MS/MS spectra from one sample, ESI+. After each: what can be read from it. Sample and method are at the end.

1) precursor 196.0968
120.0809 <137>(C8H10N+ loss of C2H4O3) 121.0887 <19> 122.0964 <174>(C8H12N+ loss of C2H2O3) 136.0757 <212>(C8H10NO+ loss of C2H4O2) 137.0837 <118>(C8H11NO+•) 141.0017 <18> 151.0992 <31>(C9H13NO+•) 152.1072 <41>(C9H14NO+ loss of CO2) 154.9319 <23> 164.0704 <47>(C9H10NO2+ loss of CH4O) 172.9411 <121> 172.9542 <28> 190.9527 <181> 196.0969 <999>(C10H14NO3+ (precursor))
The ion is C10H14NO3+. (p = 0.97). It comes off at 0.7 min.

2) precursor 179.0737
75.0443 <56>(C3H7O2+) 89.0234 <48>(C3H5O3+ loss of C4H10S) 99.0441 <150>(C5H7O2+ loss of C2H8OS) 117.0546 <999>(C5H9O3+ loss of C2H6S) 179.0737 <116>(C7H15O3S+ (precursor))
Level 3: C7H14O3S | [M+H]+ | C[S+](C)CCC(O)CC(=O)[O-] or isomer. (Hydroxy acids and derivatives). It comes off at 0.8 min.

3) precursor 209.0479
89.0234 <752>(C3H5O3+) 101.0234 <52>(C4H5O3+) 119.0340 <999>(C4H7O4+ loss of C3H6OS) 147.0288 <59>(C5H7O5+ loss of C2H6S) 209.0480 <644>(C7H13O5S+ (precursor))
Best ion formula, uncertain: C7H13O5S+. (p = 0.69). It comes off at 0.8 min.

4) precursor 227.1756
83.0857 <41>(C6H11+) 100.1121 <999>(C6H14N+) 209.1648 <319>(C12H21N2O+ loss of H2O) 227.1755 <536>(C12H23N2O2+ (precursor))
The ion is C12H23N2O2+. (p = 1.00). It comes off at 0.9 min.

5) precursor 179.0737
75.0443 <54>(C3H7O2+) 89.0234 <50>(C3H5O3+ loss of C4H10S) 99.0441 <133>(C5H7O2+ loss of C2H8OS) 117.0546 <999>(C5H9O3+ loss of C2H6S) 179.0736 <107>(C7H15O3S+ (precursor))
Level 3: C7H14O3S | [M+H]+ | C[S+](C)CCC(O)CC(=O)[O-] or isomer. (Organic acids and derivatives > Hydroxy acids and derivatives). It comes off at 0.9 min.

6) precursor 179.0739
75.0444 <65>(C3H7O2+) 89.0234 <47>(C3H5O3+ loss of C4H10S) 99.0441 <137>(C5H7O2+ loss of C2H8OS) 117.0547 <999>(C5H9O3+ loss of C2H6S) 179.0732 <103>(C7H15O3S+ (precursor))
C7H14O3S, [M+H]+: C[S+](C)CCC(O)CC(=O)[O-] or an isomer (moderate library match). (Organic acids and derivatives / Hydroxy acids and derivatives). It comes off at 1.0 min.

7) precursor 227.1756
100.1121 <999>(C6H14N+) 209.1650 <322>(C12H21N2O+ loss of H2O) 227.1755 <526>(C12H23N2O2+ (precursor))
The ion is C12H23N2O2+. (p = 1.00). It comes off at 1.0 min.

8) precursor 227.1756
83.0856 <48>(C6H11+) 100.1121 <999>(C6H14N+) 209.1649 <336>(C12H21N2O+ loss of H2O) 227.1754 <476>(C12H23N2O2+ (precursor))
The ion is C12H23N2O2+. (p = 1.00). It comes off at 1.1 min.

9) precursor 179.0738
75.0443 <65>(C3H7O2+) 89.0234 <44>(C3H5O3+ loss of C4H10S) 99.0441 <150>(C5H7O2+ loss of C2H8OS) 117.0546 <999>(C5H9O3+ loss of C2H6S) 179.0739 <108>(C7H15O3S+ (precursor))
(4-carboxy-3-hydroxybutyl)-dimethylsulfanium, C[S+](C)CCC(O)CC(=O)O or a close isomer (C7H15O3S, [M]+). (p = 0.96). It comes off at 1.1 min.

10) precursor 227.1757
100.1121 <999>(C6H14N+) 209.1650 <308>(C12H21N2O+ loss of H2O) 227.1756 <414>(C12H23N2O2+ (precursor))
The ion is C12H23N2O2+. (p = 1.00). It comes off at 1.2 min.

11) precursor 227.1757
90.9767 <172> 100.1121 <999>(C6H14N+) 209.1651 <306>(C12H21N2O+ loss of H2O) 227.1756 <547>(C12H23N2O2+ (precursor))
The ion is C12H23N2O2+. (p = 1.00). It comes off at 1.3 min.

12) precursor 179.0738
75.0444 <62>(C3H7O2+) 89.0234 <53>(C3H5O3+ loss of C4H10S) 99.0441 <143>(C5H7O2+ loss of C2H8OS) 117.0547 <999>(C5H9O3+ loss of C2H6S) 179.0738 <118>(C7H15O3S+ (precursor))
C7H14O3S, [M+H]+: C[S+](C)CCC(O)CC(=O)[O-] or an isomer (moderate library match). Compound class: Hydroxy acids and derivatives. It comes off at 1.3 min.

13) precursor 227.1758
90.9768 <61> 100.1122 <999>(C6H14N+) 209.1651 <324>(C12H21N2O+ loss of H2O) 227.1757 <504>(C12H23N2O2+ (precursor))
The ion is C12H23N2O2+. (p = 1.00). It comes off at 1.4 min.

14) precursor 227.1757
90.9768 <48> 100.1121 <999>(C6H14N+) 209.1650 <281>(C12H21N2O+ loss of H2O) 227.1756 <457>(C12H23N2O2+ (precursor))
The ion is C12H23N2O2+. (p = 1.00). It comes off at 1.5 min.

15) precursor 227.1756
83.0857 <43>(C6H11+) 90.9767 <62> 100.1121 <999>(C6H14N+) 209.1648 <305>(C12H21N2O+ loss of H2O) 227.1756 <505>(C12H23N2O2+ (precursor))
The ion is C12H23N2O2+. (p = 1.00). It comes off at 1.6 min.

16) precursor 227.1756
90.9767 <59> 100.1121 <999>(C6H14N+) 209.1648 <324>(C12H21N2O+ loss of H2O) 227.1755 <506>(C12H23N2O2+ (precursor))
The ion is C12H23N2O2+. (p = 1.00). It comes off at 1.7 min.

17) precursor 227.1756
90.9767 <65> 100.1121 <999>(C6H14N+) 209.1649 <285>(C12H21N2O+ loss of H2O) 227.1756 <468>(C12H23N2O2+ (precursor))
The ion is C12H23N2O2+. (p = 1.00). It comes off at 1.8 min.

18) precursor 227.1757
83.0857 <41>(C6H11+) 90.9767 <78> 100.1121 <999>(C6H14N+) 203.9389 <42> 209.1651 <295>(C12H21N2O+ loss of H2O) 227.1756 <463>(C12H23N2O2+ (precursor))
The ion is C12H23N2O2+. (p = 1.00). It comes off at 1.8 min.

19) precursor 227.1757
90.9766 <83> 100.1121 <999>(C6H14N+) 209.1651 <293>(C12H21N2O+ loss of H2O) 227.1756 <464>(C12H23N2O2+ (precursor))
The ion is C12H23N2O2+. (p = 1.00). It comes off at 1.9 min.

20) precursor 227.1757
90.9767 <117> 100.1121 <999>(C6H14N+) 209.1650 <325>(C12H21N2O+ loss of H2O) 227.1756 <499>(C12H23N2O2+ (precursor))
The ion is C12H23N2O2+. (p = 1.00). It comes off at 2.0 min.

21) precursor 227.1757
83.0857 <43>(C6H11+) 90.9767 <101> 100.1121 <999>(C6H14N+) 209.1649 <330>(C12H21N2O+ loss of H2O) 227.1757 <460>(C12H23N2O2+ (precursor))
The ion is C12H23N2O2+. (p = 1.00). It comes off at 2.1 min.

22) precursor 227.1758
90.9767 <92> 100.1122 <999>(C6H14N+) 209.1650 <287>(C12H21N2O+ loss of H2O) 227.1756 <491>(C12H23N2O2+ (precursor))
The ion is C12H23N2O2+. (p = 1.00). It comes off at 2.2 min.

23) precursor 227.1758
90.9768 <129> 100.1121 <999>(C6H14N+) 209.1651 <327>(C12H21N2O+ loss of H2O) 227.1755 <512>(C12H23N2O2+ (precursor))
The ion is C12H23N2O2+. (p = 1.00). It comes off at 2.3 min.

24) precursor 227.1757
83.0858 <44>(C6H11+) 90.9767 <125> 100.1121 <999>(C6H14N+) 209.1650 <324>(C12H21N2O+ loss of H2O) 227.1755 <524>(C12H23N2O2+ (precursor))
The ion is C12H23N2O2+. (p = 1.00). It comes off at 2.4 min.

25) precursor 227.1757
90.9768 <140> 100.1122 <999>(C6H14N+) 209.1650 <316>(C12H21N2O+ loss of H2O) 227.1755 <530>(C12H23N2O2+ (precursor))
The ion is C12H23N2O2+. (p = 1.00). It comes off at 2.5 min.

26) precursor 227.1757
83.0859 <54>(C6H11+) 90.9767 <132> 100.1122 <999>(C6H14N+) 209.1651 <304>(C12H21N2O+ loss of H2O) 227.1756 <500>(C12H23N2O2+ (precursor))
The ion is C12H23N2O2+. (p = 1.00). It comes off at 2.6 min.

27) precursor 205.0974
118.0652 <79>(C8H8N+ loss of C3H5NO2) 132.0809 <44>(C9H10N+ loss of C2H3NO2) 144.0809 <116>(C10H10N+ loss of CH3NO2) 146.0602 <687>(C9H8NO+ loss of C2H5NO) 159.0919 <79>(C10H11N2+ loss of CH2O2) 188.0708 <999>(C11H10NO2+ loss of NH3)
Neutral formula C11H12N2O2 ([M+H]+); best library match Tryptophan, SMILES NC(Cc1c[nH]c2ccccc12)C(=O)O. Alternative with the same formula: O=C(O)CNCc1c[nH]c2ccccc12. Compound class: Indoles and derivatives. It comes off at 2.6 min.

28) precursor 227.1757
83.0858 <44>(C6H11+) 90.9768 <197> 100.1121 <999>(C6H14N+) 209.1650 <320>(C12H21N2O+ loss of H2O) 227.1756 <520>(C12H23N2O2+ (precursor))
The ion is C12H23N2O2+. (p = 1.00). It comes off at 2.7 min.

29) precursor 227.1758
83.0856 <45>(C6H11+) 90.9767 <170> 100.1121 <999>(C6H14N+) 209.1651 <318>(C12H21N2O+ loss of H2O) 227.1755 <565>(C12H23N2O2+ (precursor))
The ion is C12H23N2O2+. (p = 1.00). It comes off at 2.7 min.

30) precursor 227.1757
83.0856 <44>(C6H11+) 90.9767 <178> 100.1121 <999>(C6H14N+) 209.1648 <320>(C12H21N2O+ loss of H2O) 227.1754 <565>(C12H23N2O2+ (precursor))
The ion is C12H23N2O2+. (p = 1.00). It comes off at 2.8 min.

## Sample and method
Study organism: Coral
Mass spectrometer: Q Exactive
Material: whole coral
Project: Coral Organelles
Tags: Coral, non-targted metabolomics
MassIVE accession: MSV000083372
